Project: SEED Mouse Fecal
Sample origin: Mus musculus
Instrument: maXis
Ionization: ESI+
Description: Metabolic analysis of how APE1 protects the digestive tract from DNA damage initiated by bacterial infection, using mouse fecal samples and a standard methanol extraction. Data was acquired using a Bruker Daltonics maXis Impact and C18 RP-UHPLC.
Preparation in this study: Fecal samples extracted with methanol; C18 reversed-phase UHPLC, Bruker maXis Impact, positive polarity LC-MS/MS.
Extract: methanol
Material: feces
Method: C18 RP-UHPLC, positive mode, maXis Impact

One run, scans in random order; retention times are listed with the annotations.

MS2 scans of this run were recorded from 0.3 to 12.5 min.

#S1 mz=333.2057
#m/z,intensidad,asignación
121.101,44.8,C9H13+
133.101,41.8,C10H13+
135.079,37.8,C9H11O+
135.116,57.0,C10H15+
147.081,30.4,C10H11O+
147.117,35.4,C11H15+
149.132,100.0,C11H17+
161.097,31.7,C11H13O+
165.092,32.2,C10H13O2+
241.194,40.4,C18H25+
269.190,71.3,C19H25O+
287.201,79.4,C19H27O2+
297.186,50.3,C20H25O2+
315.195,53.3,C20H27O3+
ID: Ion C20H29O4+, likely [M+H]+ of C20H28O4; structure open. Estimated probability 0.90. Retention 335 s.
Possible structures for C20H28O4 [M+H]+ (probability): pinusolidic acid, C=C1CCC2C(C)(C(=O)O)CCCC2(C)C1CCC1=CCOC1=O: 0.26; CC1CCC2C3(C)CCCC2(OC3=O)C1(C)CCC1=CC(=O)OC1: 0.07; none of these: 0.67

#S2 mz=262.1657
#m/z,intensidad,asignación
81.071,10.5,C6H9+
93.071,13.0,C7H9+
120.081,22.3,C8H10N+
121.101,13.8,C9H13+
131.085,8.5,C10H11+
138.128,38.5,C9H16N+
145.101,9.3,C11H13+
149.097,9.7,C10H13O+
163.112,9.4,C11H15O+
166.122,56.9,C10H16NO+
182.154,32.6,C11H20NO+
184.134,100.0,C10H18NO2+
208.132,18.7,C12H18NO2+
226.145,31.9,C12H20NO3+
ID: Ion C12H24NO5+, likely [M+H]+ of C12H23NO5; structure open. Estimated probability 0.99. Retention 169 s.

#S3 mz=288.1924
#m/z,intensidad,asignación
72.082,26.8,C4H10N+
84.081,5.2,C5H10N+
86.097,15.0,C5H12N+
110.073,4.8,
112.114,5.1,
120.080,3.9,
128.108,5.4,C7H14NO+
129.103,100.0,C6H13N2O+
130.105,5.8,
130.126,4.0,
132.103,3.8,
170.095,12.0,C12H12N+
180.081,3.9,
216.105,5.4,
ID: Ion C13H26N3O4+, likely [M+H]+ of C13H25N3O4; structure open. Estimated probability 0.91. Retention 168 s.

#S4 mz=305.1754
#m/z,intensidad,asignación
133.101,12.6,C10H13+
135.081,16.1,C9H11O+
145.102,12.6,C11H13+
149.096,9.8,C10H13O+
151.076,91.2,C9H11O2+
163.113,13.3,C11H15O+
175.075,11.3,C11H11O2+
177.091,26.1,C11H13O2+
188.084,9.8,
189.091,100.0,C12H13O2+
190.096,13.3,
191.107,45.1,C12H15O2+
203.109,24.5,C13H15O2+
217.121,10.9,C14H17O2+
ID: Ion formula C18H25O4+; adduct and structure open. Estimated probability 0.97. Retention 294 s.

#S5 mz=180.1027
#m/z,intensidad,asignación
89.040,4.6,C7H5+
90.043,4.5,
91.055,10.9,C7H7+
93.071,3.7,
103.055,3.7,
106.065,15.0,C7H8N+
107.071,9.6,
117.041,3.6,
120.081,100.0,C8H10N+
121.089,72.0,
122.094,5.9,
123.081,10.5,C8H11O+
162.093,3.8,
180.102,34.8,C10H14NO2+ precursor
ID: Ion formula C10H14NO2+; adduct and structure open. Class: Pyridines and derivatives. Estimated probability 1.00. Retention 262 s.

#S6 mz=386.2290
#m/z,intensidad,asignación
95.060,5.9,C5H7N2+
110.071,55.4,C5H8N3+
111.073,2.5,
112.087,5.4,C5H10N3+
127.087,2.4,
129.106,2.3,
136.076,2.8,
156.077,29.5,C6H10N3O2+
157.078,2.9,
322.211,2.3,
340.223,49.7,C17H30N3O4+
341.227,11.5,
342.239,5.9,C17H32N3O4+
386.229,100.0,C18H32N3O6+ precursor
ID: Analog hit: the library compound | CCCCCC(C)NC(Cc1cnc[nH]1)C(=O)O | [M+H]+ | delta +132.0423 | +C5H8O4. Likely C18H31N3O6, observed as [M+H]+. The scaffold is a hypothesis. Retention 156 s.

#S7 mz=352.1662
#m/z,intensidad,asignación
86.096,6.6,C5H12N+
110.072,12.6,
120.081,11.9,C8H10N+
130.065,24.0,C9H8N+
132.081,43.9,C9H10N+
142.064,8.0,C10H8N+
144.081,37.1,C10H10N+
146.060,16.6,C9H8NO+
159.092,100.0,C10H11N2+
160.096,13.2,
170.061,17.4,C11H8NO+
175.124,6.4,
341.124,6.9,
350.231,8.7,
ID: Tentative: Trp-Phe (C20H21N3O3, [M+H]+), NC(Cc1c[nH]c2ccccc12)C(=O)NC(Cc1ccccc1)C(=O)O, or a close isomer. Retention 219 s.

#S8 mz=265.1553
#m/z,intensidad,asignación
72.081,42.7,C4H10N+
84.082,10.4,C5H10N+
86.096,4.6,C5H12N+
103.054,5.5,C8H7+
110.072,17.4,
120.081,100.0,C8H10N+
123.082,6.6,C8H11O+
129.101,6.5,C6H13N2O+
130.086,4.4,C6H12NO2+
147.115,5.1,
166.087,8.9,C9H12NO2+
167.090,4.5,
248.128,8.5,C14H18NO3+
263.179,7.0,
ID: Ion C14H21N2O3+, likely [M+H]+ of C14H20N2O3; structure open. Estimated probability 0.94. Retention 158 s.

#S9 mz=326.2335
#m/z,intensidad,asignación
79.055,21.5,C6H7+
86.097,100.0,C5H12N+
91.055,26.2,C7H7+
93.070,43.0,C7H9+
107.086,30.8,C8H11+
117.070,22.9,C9H9+
119.086,19.6,C9H11+
131.086,19.6,C10H11+
132.102,40.5,C6H14NO2+
133.101,60.6,C10H13+
135.118,46.6,C10H15+
149.132,38.3,C11H17+
151.112,22.6,C10H15O+
159.117,39.3,C12H15+
ID: Ion formula C18H32NO4+; adduct and structure open. Class: Carboxylic acids and derivatives. Estimated probability 1.00. Retention 295 s.
Possible structures for C18H31NO4 [M+H]+ (probability): N-<9,10-dihydrojasmonoyl>-(S)-isoleucine, CCCCCC1C(=O)CCC1CC(=O)NC(C(=O)O)C(C)CC: 0.21; none of these: 0.79

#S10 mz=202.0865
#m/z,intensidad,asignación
84.081,7.8,
95.085,10.3,
112.086,6.2,
115.056,15.7,
130.065,5.6,C9H8N+
141.069,7.2,C11H9+
142.067,19.3,
143.072,49.2,
144.045,36.4,C9H6NO+
144.088,5.9,
145.052,30.8,
146.057,12.8,
160.076,100.0,C10H10NO+
170.059,15.0,C11H8NO+
ID: Ion formula C12H12NO2+; adduct and structure open. Estimated probability 1.00. Retention 181 s.

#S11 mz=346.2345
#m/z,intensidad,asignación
70.067,7.7,C4H8N+
84.081,7.9,C5H10N+
86.097,43.4,C5H12N+
101.071,17.0,C4H9N2O+
110.070,8.0,C5H8N3+
120.082,9.0,C8H10N+
129.102,8.7,C6H13N2O+
136.074,6.7,
142.123,19.8,C8H16NO+
143.119,7.9,C7H15N2O+
162.057,7.4,
173.130,8.5,C8H17N2O2+
187.145,100.0,C9H19N2O2+
188.147,12.5,
ID: Ion C16H32N3O5+, likely [M+H]+ of C16H31N3O5; structure open. Estimated probability 0.94. Retention 195 s.
Possible structures for C16H31N3O5 [M+H]+ (probability): Thr-Ile-Leu, CCC(C)C(NC(=O)C(N)C(C)O)C(=O)NC(CC(C)C)C(=O)O: 0.10; Thr-Ile-Ile, CCC(C)C(NC(=O)C(NC(=O)C(N)C(C)O)C(C)CC)C(=O)O: 0.08; Thr-Leu-Ile, CCC(C)C(NC(=O)C(CC(C)C)NC(=O)C(N)C(C)O)C(=O)O: 0.05; Thr-Leu-Leu, CC(C)CC(NC(=O)C(CC(C)C)NC(=O)C(N)C(C)O)C(=O)O: 0.04; none of these: 0.73

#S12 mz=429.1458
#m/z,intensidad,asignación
86.097,30.4,C5H12N+
110.070,17.8,
120.080,22.4,C8H10N+
129.103,21.8,C6H13N2O+
142.087,28.6,C7H12NO2+
159.058,50.5,
173.129,34.2,C8H17N2O2+
183.148,19.8,C10H19N2O+
184.097,24.6,C9H14NO3+
201.125,16.5,C9H17N2O3+
229.155,61.6,C11H21N2O3+
261.127,46.5,
331.169,100.0,C15H27N2O4S+
332.172,20.6,
ID: Ion C15H30N2O8PS+, likely [M+H]+ of C15H29N2O8PS; structure open. Estimated probability 0.90. Retention 204 s.
Possible structures for C15H29N2O8PS [M+H]+ (probability): butanoyl-4'-phosphopantetheine, CCCC(=O)SCCNC(=O)CCNC(=O)C(O)C(C)(C)COP(=O)(O)O: 0.47; none of these: 0.53

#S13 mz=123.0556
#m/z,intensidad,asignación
77.038,8.7,
78.035,66.2,C5H4N+
79.043,13.4,
80.050,100.0,C5H6N+
81.053,5.6,
96.044,19.5,C5H6NO+
105.045,3.8,
106.029,7.4,C6H4NO+
123.056,50.0,C6H7N2O+ precursor
ID: Nicotinamide, NC(=O)c1cccnc1; C6H6N2O, [M+H]+. No standard was run. Estimated probability 0.90. Retention 22 s.
Possible structures for C6H6N2O [M+H]+ (probability): Nicotinamide, NC(=O)c1cccnc1: 0.90; none of these: 0.10

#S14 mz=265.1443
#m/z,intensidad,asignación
105.070,30.7,C8H9+
107.086,22.0,C8H11+
117.070,19.5,C9H9+
119.086,20.8,C9H11+
123.082,53.0,C8H11O+
133.066,22.7,C9H9O+
145.100,19.5,C11H13+
147.081,24.4,C10H11O+
159.116,30.6,C12H15+
165.091,18.9,C10H13O2+
167.107,100.0,C10H15O2+
201.127,21.5,C14H17O+
203.144,29.8,C14H19O+
249.150,20.3,
ID: Ion formula C15H21O4+; adduct and structure open. Estimated probability 1.00. Retention 232 s.

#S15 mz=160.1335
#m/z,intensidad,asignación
70.067,8.5,C4H8N+
72.082,13.1,C4H10N+
83.050,34.6,C5H7O+
84.044,9.5,C4H6NO+
84.082,27.5,C5H10N+
85.016,17.7,
100.074,7.8,
101.060,63.2,C5H9O2+
103.024,17.8,
104.026,7.3,
115.025,7.5,
121.035,8.5,
133.035,30.2,
160.133,100.0,C8H18NO2+ precursor
ID: Ion formula C8H18NO2+; adduct and structure open. Estimated probability 0.99. Retention 16 s.

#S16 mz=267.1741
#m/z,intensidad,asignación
145.100,20.4,C11H13+
155.087,29.9,C12H11+
167.085,19.8,C13H11+
168.092,46.6,
169.102,67.9,C13H13+
170.102,17.8,
182.109,22.4,
183.117,26.7,C14H15+
195.117,23.5,C15H15+
209.135,28.4,C16H17+
211.077,32.7,
211.112,100.0,C15H15O+
212.117,21.5,
223.150,21.0,C17H19+
ID: Tentative composition C19H23O+. Estimated probability 0.73. Retention 257 s.

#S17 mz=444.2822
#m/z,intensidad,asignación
86.097,60.0,C5H12N+
110.070,29.2,C5H8N3+
120.080,31.3,C8H10N+
129.104,32.0,C6H13N2O+
136.075,25.5,
141.103,30.6,C7H13N2O+
162.055,29.2,C9H8NO2+
169.098,50.8,C8H13N2O2+
173.092,65.1,C7H13N2O3+
186.123,85.7,C8H16N3O2+
201.088,29.4,C8H13N2O4+
201.123,33.3,C9H17N2O3+
214.118,100.0,C9H16N3O3+
245.188,27.7,
ID: Ion C20H38N5O6+, likely [M+H]+ of C20H37N5O6; structure open. Estimated probability 0.94. Retention 196 s.

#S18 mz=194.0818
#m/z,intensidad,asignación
91.055,84.4,C7H7+
92.058,5.8,
107.052,4.8,
117.057,5.5,
118.065,15.8,C8H8N+
119.050,3.5,
128.051,7.9,C9H6N+
133.053,9.4,
135.044,8.6,C8H7O2+
146.060,100.0,C9H8NO+
147.063,15.7,
ID: Ion formula C10H12NO3+; adduct and structure open. Estimated probability 0.99. Retention 158 s.

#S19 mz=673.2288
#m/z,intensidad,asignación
116.071,23.1,C5H10NO2+
159.091,34.4,C10H11N2+
204.114,30.1,C11H14N3O+
239.051,20.8,
279.135,43.2,
284.071,27.0,
285.134,42.0,
298.119,21.4,
313.131,100.0,
315.145,53.4,
395.102,38.3,
476.193,56.1,
478.209,18.1,
591.253,37.7,C30H35N6O7+
ID: Ion C30H37N6O10S+, likely [M+H]+ of C30H36N6O10S; structure open. Estimated probability 0.92. Retention 202 s.

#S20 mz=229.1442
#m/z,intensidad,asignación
81.071,39.5,C6H9+
91.055,47.4,C7H7+
93.070,28.2,C7H9+
95.086,23.7,C7H11+
105.070,52.3,C8H9+
119.086,66.3,C9H11+
121.101,28.7,C9H13+
123.117,31.6,C9H15+
129.071,33.1,C10H9+
133.102,28.7,C10H13+
147.117,100.0,C11H15+
157.102,44.4,C12H13+
165.127,24.4,C11H17O+
175.113,39.5,C12H15O+
ID: Ion C12H21O4+, likely [M+H]+ of C12H20O4; structure open. Estimated probability 0.89. Retention 230 s.

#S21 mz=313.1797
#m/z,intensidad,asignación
145.102,11.9,C11H13+
155.086,11.3,C12H11+
169.101,19.9,C13H13+
173.097,22.0,C12H13O+
183.117,12.6,C14H15+
187.113,18.6,C13H15O+
197.096,12.7,C14H13O+
211.113,100.0,C15H15O+
212.116,11.9,
225.128,15.1,C16H17O+
249.164,12.9,
267.175,80.7,C19H23O+
268.180,12.8,
269.190,11.6,
ID: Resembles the [M+H-H2O]+ spectrum of 9-hydroxy-1,4a-dimethyl-7-propan-2-yl-2,3,4,9,10,10a-hexahydrophenanthrene-1-carboxylic acid (CC(C)c1ccc2c(c1)C(O)CC1C(C)(C(=O)O)CCCC21C, m/z 299.2006); the precursor differs by +O -H2. That gives C20H25O3+. Treat the relationship as a lead only. Retention 264 s.

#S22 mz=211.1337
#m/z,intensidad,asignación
79.053,11.5,C6H7+
81.070,21.8,C6H9+
91.055,46.7,C7H7+
93.071,24.0,C7H9+
95.050,23.8,C6H7O+
105.070,64.3,C8H9+
107.085,15.1,C8H11+
109.065,57.7,C7H9O+
119.086,16.7,C9H11+
131.085,14.8,C10H11+
133.101,100.0,C10H13+
137.060,10.2,C8H9O2+
147.117,24.8,C11H15+
151.112,34.1,C10H15O+
ID: Ion formula C12H19O3+; adduct and structure open. Estimated probability 1.00. Retention 184 s.

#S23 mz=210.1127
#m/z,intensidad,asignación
79.055,6.8,C6H7+
80.051,10.1,C5H6N+
91.054,17.5,C7H7+
104.051,6.5,
105.069,16.5,C8H9+
107.086,6.2,C8H11+
108.045,42.3,C6H6NO+
109.062,6.4,
115.053,16.2,C9H7+
117.057,16.8,
118.064,8.9,C8H8N+
119.086,7.7,C9H11+
150.092,57.2,C9H12NO+
168.102,100.0,C9H14NO2+
ID: Ion formula C11H16NO3+; adduct and structure open. Estimated probability 0.98. Retention 202 s.

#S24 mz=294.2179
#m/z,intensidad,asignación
84.046,11.8,C4H6NO+
84.082,32.0,C5H10N+
107.049,29.4,C7H7O+
110.072,9.7,C5H8N3+
120.082,28.3,C8H10N+
130.051,8.1,
130.086,8.6,C6H12NO2+
136.075,7.4,C8H10NO+
149.061,11.8,C9H9O2+
165.056,7.6,
182.082,8.4,
206.118,100.0,C12H16NO2+
207.120,11.1,
277.191,11.2,C16H25N2O2+
ID: Tentative composition C16H28N3O2+. Estimated probability 0.57. Retention 38 s.
Possible structures for C16H27N3O2 [M+H]+ (probability): NCCCCNCCCNC(=O)CCc1ccc(O)cc1 (in silico): 0.14; none of these: 0.86

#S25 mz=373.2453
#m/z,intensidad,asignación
84.045,35.4,C4H6NO+
84.081,26.8,C5H10N+
86.097,87.7,C5H12N+
129.066,37.9,C5H9N2O2+
132.102,25.7,C6H14NO2+
169.134,25.0,C9H17N2O+
186.092,27.2,C12H12NO+
196.145,100.0,C10H18N3O+
197.129,78.0,C10H17N2O2+
214.155,37.9,C10H20N3O2+
224.142,39.3,
252.140,39.2,
312.160,28.8,
315.172,51.9,
ID: Ion C17H33N4O5+, likely [M+H]+ of C17H32N4O5; structure open. Estimated probability 0.95. Retention 194 s.

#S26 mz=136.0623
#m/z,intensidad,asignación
67.029,4.0,
92.026,17.8,C4H2N3+
93.046,15.8,
94.042,5.0,
95.062,3.9,
110.036,10.8,
119.036,100.0,C5H3N4+
120.039,5.5,
121.040,10.2,
136.062,54.8,C5H6N5+ precursor
ID: Ion formula C5H6N5+; adduct and structure open. Estimated probability 1.00. Retention 20 s.

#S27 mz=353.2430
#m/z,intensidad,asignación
137.059,4.4,C8H9O2+
147.118,3.6,C11H15+
171.116,3.5,C13H15+
211.113,3.7,
211.149,3.8,C16H19+
227.107,9.3,
229.122,4.8,
275.164,4.4,C17H23O3+
289.228,11.0,C18H29N2O+
317.223,28.4,C19H29N2O2+
318.226,5.8,
335.233,64.5,C19H31N2O3+
336.238,11.8,
353.244,100.0,C19H33N2O4+ precursor
ID: Ion C19H33N2O4+, likely [M+H]+ of C19H32N2O4; structure open. Estimated probability 0.91. Retention 242 s.

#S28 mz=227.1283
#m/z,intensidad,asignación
79.054,35.2,C6H7+
91.055,30.9,C7H7+
93.070,40.2,C7H9+
105.071,39.2,C8H9+
107.049,27.2,C7H7O+
107.087,43.5,C8H11+
119.086,25.9,C9H11+
121.065,24.6,C8H9O+
121.102,32.2,C9H13+
131.085,98.0,C10H11+
145.101,55.0,C11H13+
147.081,17.9,C10H11O+
149.096,100.0,C10H13O+
163.112,23.2,C11H15O+
ID: [M+H]+ of 12-hydroxyjasmonic acid (C12H18O4); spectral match. O=C(O)CC1CCC(=O)C1CC=CCCO. Retention 188 s.

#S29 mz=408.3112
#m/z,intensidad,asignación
109.102,14.8,C8H13+
119.086,16.2,C9H11+
145.102,14.5,C11H13+
159.117,31.8,C12H15+
161.134,15.1,C12H17+
185.133,14.1,C14H17+
199.150,16.2,C15H19+
209.132,14.3,C16H17+
213.163,16.8,C16H21+
261.189,16.3,
353.247,39.8,
355.263,100.0,C24H35O2+
356.264,15.5,
371.261,34.7,
ID: Ion formula C24H42NO4+; adduct and structure open. Estimated probability 1.00. Retention 285 s.
Possible structures for C24H38O4 [M+NH4]+ (probability): Apocholic acid, CC(CCC(=O)O)C1CCC2=C3CCC4CC(O)CCC4(C)C3CC(O)C21C: 0.27; 7alpha-hydroxy-3-oxo-5beta-cholan-24-oate, CC(CCC(=O)O)C1CCC2C3C(O)CC4CC(=O)CCC4(C)C3CCC12C: 0.16; none of these: 0.57
